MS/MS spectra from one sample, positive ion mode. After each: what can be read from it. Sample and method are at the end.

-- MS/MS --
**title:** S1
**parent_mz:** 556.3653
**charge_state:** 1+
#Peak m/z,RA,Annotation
83.0859,5.2,
105.0693,11.6,
120.0820,41.5,C8H10N+
121.0837,4.8,
125.0959,5.9,
129.0685,5.5,
131.0856,10.6,C10H11+
142.9411,6.7,
143.0911,5.3,
145.1052,6.5,
149.0570,9.7,
149.1320,5.3,
155.0843,4.5,
164.9215,4.9,
166.0873,49.4,C9H12NO2+
185.1356,8.4,
187.1468,6.5,
197.1349,6.1,
209.1373,7.1,
211.1473,4.7,
213.1668,4.5,
223.1502,7.9,C17H19+
227.1458,15.6,C16H19O+
227.1831,4.8,
237.1587,6.5,
241.1635,5.2,
254.2019,4.6,
279.2087,6.7,
295.2436,4.6,C22H31+
319.2434,7.3,C24H31+
320.2428,4.9,
337.2546,27.7,C24H33O+
475.4337,5.5,
502.3329,100.0,C33H44NO3+ (3 H2O lost)
503.3300,22.3,
520.3448,18.2,C33H46NO4+ (2 H2O lost)
ID: Tentative: Phe-CA (C33H49NO6, [M+H]+), C1(O)CCC2(C)C(C1)CC(O)C1C2CC(O)C2(C)C(C(C)CCC(=O)NC(Cc3ccccc3)C(=O)O)CCC12, or a close isomer. The isomer Phe-gMCA (CC(CCC(=O)NC(Cc1ccccc1)C(=O)O)C1CCC2C3C(O)C(O)C4CC(O)CCC4(C)C3CCC12C) fits about as well. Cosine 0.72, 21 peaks. Eluted at 4.3 min.

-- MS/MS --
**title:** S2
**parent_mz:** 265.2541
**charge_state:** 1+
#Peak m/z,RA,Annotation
79.0546,6.1,C6H7+ (C12H26O lost)
81.0704,27.3,C6H9+ (C12H24O lost)
82.0732,3.2,
83.0862,22.4,C6H11+ (C12H22O lost)
84.0885,3.7,
85.0647,3.5,C5H9O+ (C13H24 lost)
85.1016,4.1,C6H13+ (C12H20O lost)
93.0710,12.0,C7H9+ (C11H24O lost)
95.0866,27.6,C7H11+ (C11H22O lost)
97.0664,5.4,C6H9O+ (C12H24 lost)
97.1020,28.0,C7H13+ (C11H20O lost)
99.0801,2.9,C6H11O+ (C12H22 lost)
107.0862,12.6,C8H11+ (C10H22O lost)
109.1009,14.0,C8H13+ (C10H20O lost)
111.0811,4.3,C7H11O+ (C11H22 lost)
111.1174,9.4,C8H15+ (C10H18O lost)
121.1027,17.1,C9H13+ (C9H20O lost)
123.1168,9.6,C9H15+ (C9H18O lost)
125.0956,4.0,
125.1351,8.5,
135.1178,20.1,C10H15+ (C8H18O lost)
136.1215,3.3,
137.1330,4.7,C10H17+ (C8H16O lost)
149.1331,18.9,C11H17+ (C7H16O lost)
150.1373,3.7,
151.1500,7.0,C11H19+ (C7H14O lost)
153.1286,3.3,C10H17O+ (C8H16 lost)
163.1487,10.6,C12H19+ (C6H14O lost)
165.1677,2.9,
177.1641,11.3,C13H21+ (C5H12O lost)
181.1608,3.2,C12H21O+ (C6H12 lost)
191.1825,5.7,
209.1926,4.7,C14H25O+ (C4H8 lost)
247.2433,54.7,C18H31+ (H2O lost)
248.2474,9.2,
265.2545,100.0,C18H33O+ precursor
ID: Composition C18H33O+; not identified further. Likely class: Fatty Acyls. Eluted at 5.9 min.

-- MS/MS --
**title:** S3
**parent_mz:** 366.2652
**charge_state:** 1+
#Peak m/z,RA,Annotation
79.0552,4.2,C6H7+
81.0706,4.2,C6H9+
85.0286,61.4,C4H5O2+
93.0717,2.2,
95.0865,7.6,C7H11+
102.9495,1.7,
103.0437,1.6,
105.0683,2.3,
107.0860,3.1,C8H11+
109.1026,6.6,C8H13+
115.0546,2.0,
121.0567,1.7,
121.1018,5.2,C9H13+
130.1044,1.8,
131.0860,4.7,C10H11+
133.1046,3.0,
144.1025,3.9,C7H14NO2+
145.1103,2.7,
149.0954,5.5,
158.1068,1.7,
163.1470,2.6,
173.0954,1.6,
177.1657,3.1,C13H21+ (C8H15NO4 lost)
187.1478,5.6,
188.1546,1.6,
197.1396,2.1,
212.0005,1.7,
223.1216,1.8,
237.1021,1.6,
239.1496,2.2,
241.1626,1.7,
244.0679,1.7,
273.1329,1.7,
307.1933,2.9,C18H27O4+ (C3H9N lost)
338.2597,1.7,
366.2649,100.0,C21H36NO4+ precursor
ID: [M+H]+ of CAR 14:3, C21H35NO4 (rule-based lipid annotation). Double-bond position and branching are not determined. Eluted at 3.9 min.

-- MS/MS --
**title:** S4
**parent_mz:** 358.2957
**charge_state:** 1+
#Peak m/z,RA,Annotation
81.0709,2.9,C6H9+
85.0289,70.7,C4H5O2+
86.0345,2.1,
91.0540,1.9,
95.0860,5.1,C7H11+
99.0492,1.7,
106.0376,1.4,
115.0531,1.4,
119.0870,1.5,
123.1148,1.8,
133.1020,3.3,C10H13+
135.1193,2.9,
136.1242,1.5,
144.1030,6.7,C7H14NO2+
149.1346,3.1,C11H17+
161.1362,2.3,
163.0768,1.8,
176.1528,1.8,
183.0892,1.7,
197.1929,6.3,
229.1967,2.4,
261.1822,2.6,
283.1331,1.5,
293.1370,2.4,
297.2046,1.7,
299.1577,2.4,
299.2270,12.9,
300.2241,1.8,
311.0909,1.4,
316.6618,1.5,
339.2734,2.4,
358.2967,100.0,C20H40NO4+ precursor
ID: Composition C20H40NO4+; not identified further. Likely class: Fatty Acyls. Eluted at 4.4 min.

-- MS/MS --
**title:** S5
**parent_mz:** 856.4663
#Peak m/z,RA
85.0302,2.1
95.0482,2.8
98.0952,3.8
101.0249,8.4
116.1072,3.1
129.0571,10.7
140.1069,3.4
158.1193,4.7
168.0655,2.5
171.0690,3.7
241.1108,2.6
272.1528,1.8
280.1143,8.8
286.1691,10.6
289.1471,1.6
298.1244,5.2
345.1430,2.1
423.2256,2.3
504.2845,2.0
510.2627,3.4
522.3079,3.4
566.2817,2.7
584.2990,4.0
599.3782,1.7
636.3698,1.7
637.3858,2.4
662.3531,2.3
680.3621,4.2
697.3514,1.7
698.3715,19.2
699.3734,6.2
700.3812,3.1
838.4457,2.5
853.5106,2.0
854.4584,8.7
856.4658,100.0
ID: Unassigned. Eluted at 4.2 min.

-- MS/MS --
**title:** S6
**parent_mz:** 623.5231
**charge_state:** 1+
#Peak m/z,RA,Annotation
323.2577,100.0,C18H36NaO3+
324.2611,19.4,
325.2626,2.2,
620.4440,10.5,
621.4462,2.7,
ID: Composition C36H72NaO6+; not identified further. Likely class: Fatty Acyls. Eluted at 5.9 min.

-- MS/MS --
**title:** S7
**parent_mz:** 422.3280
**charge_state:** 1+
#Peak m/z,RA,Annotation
77.0374,1.7,
81.0700,11.9,C6H9+
85.0279,36.4,C4H5O2+
95.0862,8.7,C7H11+
105.0699,2.1,C8H9+
109.1016,7.5,C8H13+
111.0444,2.1,C6H7O2+
111.1190,2.0,
121.1015,2.8,C9H13+
123.1184,6.4,C9H15+
136.9249,2.3,
137.1302,2.2,
147.1147,1.9,
149.0634,2.1,
151.1552,1.8,
164.1518,1.9,
181.1222,2.2,C11H17O2+
226.1881,1.8,
231.9441,2.1,
241.1927,1.8,
247.0686,2.6,
250.1483,2.2,
265.1709,1.9,
307.2029,2.0,
307.2803,1.9,
319.2282,1.9,C20H31O3+ (C5H13NO lost)
321.2156,1.8,
337.1045,2.6,
363.2614,3.1,
367.1506,1.8,
376.2697,1.9,
391.2043,2.5,
404.3196,2.3,C25H42NO3+ (H2O lost)
420.2046,2.2,
420.2331,1.8,
422.3286,100.0,C25H44NO4+ precursor
ID: Composition C25H44NO4+; not identified further. Likely class: Fatty Acyls. Eluted at 4.9 min.

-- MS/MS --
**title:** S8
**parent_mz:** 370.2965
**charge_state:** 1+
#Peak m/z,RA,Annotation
79.0548,3.7,C6H7+
81.0700,2.1,
83.0475,2.0,
85.0286,85.3,C4H5O2+
86.0326,11.2,
88.0138,1.8,
93.0689,1.7,
99.0441,1.8,
99.0785,2.2,
107.0837,2.1,
109.0234,1.8,
121.9780,1.8,
135.0236,2.7,
137.0263,1.9,
141.0730,2.8,
144.1046,4.8,
147.1204,3.1,
150.1276,1.8,
159.1203,2.0,
183.1193,1.8,
192.1843,1.9,
193.1221,1.8,
199.1431,1.7,
207.1759,2.3,
210.1973,2.1,
213.1649,2.6,
227.0885,1.7,
239.0901,2.5,
252.2536,2.2,
285.1870,2.3,
311.2158,10.7,
312.2274,3.3,
329.6655,2.1,
333.1758,3.1,
368.2820,9.8,
370.2982,100.0,C21H40NO4+ precursor
ID: Composition C21H40NO4+; not identified further. Eluted at 4.4 min.

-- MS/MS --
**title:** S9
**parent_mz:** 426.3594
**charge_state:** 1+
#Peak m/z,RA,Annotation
85.0288,33.9,C4H5O2+
86.0324,1.9,
89.0601,1.8,
95.0876,1.1,
133.0889,1.0,
135.1190,1.0,
144.1031,2.6,C7H14NO2+
297.2102,1.2,
367.2878,6.7,C22H39O4+ (C3H9N lost)
424.2767,2.3,
424.7749,1.6,
426.3604,100.0,C25H48NO4+ precursor
ID: C25H47NO4, seen as [M+H]+: CAR 18:1. Belongs to acylcarnitine. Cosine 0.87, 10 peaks. Eluted at 5.6 min.

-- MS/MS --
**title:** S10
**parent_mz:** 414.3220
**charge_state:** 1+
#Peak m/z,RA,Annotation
79.0548,3.6,
81.0702,5.1,C6H9+
83.0867,2.0,
85.0284,43.6,C4H5O2+
86.0954,2.2,
93.0704,7.2,C7H9+
95.0859,8.7,C7H11+
97.1016,3.6,
107.0880,2.8,
109.1021,8.9,C8H13+
121.0983,5.5,
123.1211,2.5,
126.9316,4.5,
133.1048,2.0,
137.1346,4.2,
144.1016,7.2,
145.0534,2.7,
170.0854,1.9,
175.0398,1.9,
191.1796,7.0,C14H23+
200.8059,2.0,
209.1129,2.5,
209.1995,3.4,
228.0944,2.4,
237.1125,2.2,
251.1971,2.9,
257.1170,2.2,
293.1456,2.4,
308.0259,3.2,
310.8870,2.6,
356.1253,2.7,
395.3009,2.9,
397.6728,2.9,
403.1535,2.0,
412.3064,92.8,
414.3229,100.0,C23H44NO5+ precursor
ID: CAR 16:1;O, C23H43NO5, [M+H]+; acylcarnitine by its class-specific fragments. The places of the oxygens and of any double bond are not determined. Eluted at 4.4 min.

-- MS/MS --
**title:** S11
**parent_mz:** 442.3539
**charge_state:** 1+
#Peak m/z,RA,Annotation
85.0283,19.4,C4H5O2+
98.1058,4.1,
101.0581,3.6,
121.0665,3.3,C8H9O+
123.1183,3.4,C9H15+
133.1008,3.8,
133.9657,3.2,
145.0999,3.8,
152.0252,3.3,
165.1304,3.4,
168.0465,3.6,
192.1084,3.5,
195.0352,3.8,
211.0574,3.5,
211.9326,3.8,
218.0260,4.1,
225.1641,3.3,C17H21+
239.2319,3.3,
256.1460,4.7,
266.1143,3.5,
270.9449,4.1,
279.2027,3.2,
306.8656,4.9,
308.9603,5.1,
317.2218,3.2,
326.2666,3.3,
329.1694,3.2,
338.1413,3.3,
359.1437,4.6,
363.8239,4.4,
369.1717,3.3,
377.1178,3.4,
386.3160,3.7,
427.3300,4.0,
440.3268,5.1,
442.3546,100.0,C25H48NO5+ precursor
ID: [M+H]+ of CAR 18:1;O, C25H47NO5 (rule-based lipid annotation). Only the carbons, unsaturation and extra oxygens of the chain are known. Eluted at 5.0 min.

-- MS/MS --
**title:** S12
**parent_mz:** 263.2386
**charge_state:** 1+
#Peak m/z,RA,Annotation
78.9950,2.7,
81.0695,17.5,C6H9+ (C12H22O lost)
85.1023,3.0,C6H13+ (C12H18O lost)
91.0554,11.1,C7H7+ (C11H24O lost)
95.0859,22.3,C7H11+ (C11H20O lost)
96.0900,2.8,
97.0649,2.5,C6H9O+ (C12H22 lost)
97.1002,7.3,
107.0862,6.8,C8H11+ (C10H20O lost)
109.1006,20.1,
117.0687,2.8,
119.0854,8.9,C9H11+ (C9H20O lost)
120.0886,3.9,
123.1158,7.7,
133.1017,7.5,C10H13+ (C8H18O lost)
135.1200,9.9,
137.0942,3.3,
145.9554,3.4,
147.1178,12.1,C11H15+ (C7H16O lost)
149.1371,3.2,
151.1457,3.2,
159.1155,3.0,
161.1363,3.5,
162.1378,4.5,
163.1479,5.1,
164.9700,2.8,
179.0017,5.8,
181.1639,3.1,
189.1556,3.8,
216.0635,3.0,
245.2270,24.0,C18H29+ (H2O lost)
246.2362,12.1,C18H30+•
247.2334,2.8,
248.2139,4.0,C17H28O+•
261.2015,2.7,
263.2386,100.0,C18H31O+ precursor
ID: Composition C18H31O+; not identified further. Likely class: Fatty Acyls. Eluted at 5.5 min.

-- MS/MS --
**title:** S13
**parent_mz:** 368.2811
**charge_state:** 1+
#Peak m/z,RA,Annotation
81.0703,2.0,
85.0288,55.2,C4H5O2+
86.0335,2.2,
95.0865,2.9,C7H11+
107.0837,1.3,
109.1027,3.0,C8H13+
121.1015,1.1,
123.1190,2.0,
144.1004,1.4,
147.1182,2.2,
157.0500,1.7,
163.1477,2.3,
189.1658,6.4,C14H21+ (C7H17NO4 lost)
207.1752,3.3,C14H23O+ (C7H15NO3 lost)
309.2087,4.0,C18H29O4+ (C3H9N lost)
366.2664,1.9,
368.2822,100.0,C21H38NO4+ precursor
ID: Composition C21H38NO4+; not identified further. Likely class: Fatty Acyls. Eluted at 4.1 min.

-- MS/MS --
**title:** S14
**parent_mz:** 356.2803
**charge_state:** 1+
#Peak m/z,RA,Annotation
79.0543,2.7,C6H7+
83.0878,6.1,
85.0286,40.1,C4H5O2+
86.0331,2.5,
87.0330,2.6,
91.0545,2.5,C7H7+
96.0911,5.1,
97.1001,6.9,
102.8808,2.5,
103.0404,3.1,C4H7O3+
111.0826,2.6,
137.1137,2.5,
139.1142,2.6,
144.1024,5.4,C7H14NO2+
157.0508,4.3,C7H9O4+ (C13H29N lost)
159.0810,2.5,C11H11O+ (C9H27NO3 lost)
161.1336,2.5,C12H17+ (C8H21NO4 lost)
167.0454,3.2,
168.1002,4.6,
175.0263,2.5,
183.1004,2.5,
186.1401,2.7,
189.1200,2.8,
193.0992,2.5,
195.1368,3.6,
212.9826,3.3,
229.1946,2.5,
245.1646,3.4,
267.9998,3.1,
273.1906,4.2,
297.2101,11.9,C17H29O4+ (C3H9N lost)
298.2056,7.3,
300.2430,2.6,
313.1374,2.7,
337.2502,4.8,
356.2820,100.0,C20H38NO4+ precursor
ID: Lipid: CAR 13:1 (C20H37NO4, [M+H]+). Double-bond position and branching are not determined. Eluted at 4.2 min.

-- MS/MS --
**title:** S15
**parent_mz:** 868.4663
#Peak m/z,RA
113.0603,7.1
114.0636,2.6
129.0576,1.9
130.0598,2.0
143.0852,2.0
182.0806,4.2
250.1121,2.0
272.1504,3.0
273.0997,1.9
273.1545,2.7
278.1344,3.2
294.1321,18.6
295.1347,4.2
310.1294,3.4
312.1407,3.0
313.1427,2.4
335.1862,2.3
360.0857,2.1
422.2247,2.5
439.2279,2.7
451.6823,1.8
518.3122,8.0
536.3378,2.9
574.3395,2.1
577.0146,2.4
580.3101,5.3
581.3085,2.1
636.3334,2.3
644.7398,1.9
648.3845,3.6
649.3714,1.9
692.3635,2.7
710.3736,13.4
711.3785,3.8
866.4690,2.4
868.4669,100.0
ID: Unknown. Eluted at 4.3 min.

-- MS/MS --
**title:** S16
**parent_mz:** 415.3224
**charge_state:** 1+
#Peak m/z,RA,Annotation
101.0613,11.7,C5H9O2+
105.0719,8.9,
110.1087,14.3,
121.1040,9.6,
123.1187,10.3,C9H15+
134.0886,8.6,
135.1169,10.7,C10H15+
137.0931,10.0,
149.0622,9.6,
149.1340,18.2,C11H17+
157.1057,15.4,
159.1152,15.9,
161.1323,11.2,
185.0983,8.6,C13H13O+
187.0388,10.5,
187.1084,8.9,
198.1365,9.1,
200.0542,9.6,
201.1332,9.8,
211.1588,9.8,
213.1588,9.8,
227.1823,10.3,C17H23+ (C10H20O3 lost)
238.9939,8.6,
239.1889,20.3,
241.1946,10.3,
260.8834,8.6,
289.2136,24.3,
320.2595,11.7,
337.2525,31.1,C24H33O+ (C3H10O2 lost)
350.1943,9.8,
378.3086,9.6,
382.2719,10.0,
397.3151,100.0,C27H41O2+ (H2O lost)
398.3138,31.5,
413.2784,8.6,
415.3168,44.8,
ID: Composition C27H43O3+; not identified further. Eluted at 5.4 min.

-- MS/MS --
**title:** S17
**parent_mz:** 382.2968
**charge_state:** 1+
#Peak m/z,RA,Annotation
81.0708,2.0,C6H9+
83.0859,2.3,C6H11+
85.0284,14.9,C4H5O2+
86.0323,2.0,
93.0711,0.7,C7H9+
95.0862,0.9,C7H11+
97.1014,2.4,C7H13+
107.0881,1.0,
109.1022,5.0,C8H13+
111.1189,1.2,
121.1027,2.0,C9H13+
123.1189,5.2,
124.1193,0.8,
127.1162,0.7,
139.1143,0.7,
144.1023,2.1,C7H14NO2+
147.1180,1.9,C11H15+
149.1365,0.8,
151.1155,1.1,
153.1282,1.9,C10H17O+
161.1335,0.7,C12H17+
171.0679,1.4,
203.1802,3.7,C15H23+ (C7H17NO4 lost)
204.1849,0.9,
221.1941,0.9,
227.1292,0.8,C12H19O4+ (C10H21N lost)
241.1465,2.2,C13H21O4+ (C9H19N lost)
242.1486,0.9,
253.1481,1.6,
255.1603,3.8,C14H23O4+ (C8H17N lost)
267.1584,2.5,
300.1466,0.8,
323.2199,1.6,
365.3221,1.1,
380.2507,1.5,
382.2977,100.0,C22H40NO4+ precursor
ID: Composition C22H40NO4+; not identified further. Eluted at 4.2 min.

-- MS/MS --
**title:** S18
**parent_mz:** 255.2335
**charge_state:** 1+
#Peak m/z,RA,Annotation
79.0544,10.6,C6H7+ (C10H24O2 lost)
81.0701,54.5,C6H9+ (C10H22O2 lost)
83.0855,79.4,C6H11+ (C10H20O2 lost)
85.1016,43.1,C6H13+ (C10H18O2 lost)
93.0706,28.8,C7H9+ (C9H22O2 lost)
95.0865,50.9,C7H11+ (C9H20O2 lost)
97.0643,40.4,C6H9O+ (C10H22O lost)
97.1023,44.1,C7H13+ (C9H18O2 lost)
99.1169,11.7,C7H15+ (C9H16O2 lost)
107.0873,26.1,C8H11+ (C8H20O2 lost)
109.1009,37.8,C8H13+ (C8H18O2 lost)
111.0815,37.6,C7H11O+ (C9H20O lost)
111.1155,16.8,
121.1016,41.7,C9H13+ (C7H18O2 lost)
123.1182,18.1,C9H15+ (C7H16O2 lost)
125.0968,42.5,C8H13O+ (C8H18O lost)
125.1329,9.4,C9H17+ (C7H14O2 lost)
129.0907,14.2,
135.1176,68.6,C10H15+ (C6H16O2 lost)
136.1200,13.0,
137.1339,21.8,C10H17+ (C6H14O2 lost)
139.1136,30.5,C9H15O+ (C7H16O lost)
143.1064,20.4,C8H15O2+ (C8H16 lost)
149.1352,54.4,
151.1476,8.0,
153.1292,57.9,C10H17O+ (C6H14O lost)
163.1505,53.3,
164.1508,8.0,
167.1441,13.3,C11H19O+ (C5H12O lost)
177.1656,15.5,C13H21+ (C3H10O2 lost)
181.1601,20.7,C12H21O+ (C4H10O lost)
195.1753,10.4,C13H23O+ (C3H8O lost)
219.2122,100.0,C16H27+ (2 H2O lost)
220.2141,21.9,
237.2229,41.1,C16H29O+ (H2O lost)
238.2269,20.7,
ID: Composition C16H31O2+; not identified further. Likely class: Fatty Acyls. Eluted at 5.2 min.

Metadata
Organism: Homo sapiens
Instrument: maXis
This injection: clinical group: rotavirus vaccine responder; extract: ethanol extraction; material: stool; recent antibiotic use: <1 week
Study: CMI - UVA Fecal Metabolomics 10.11.2018
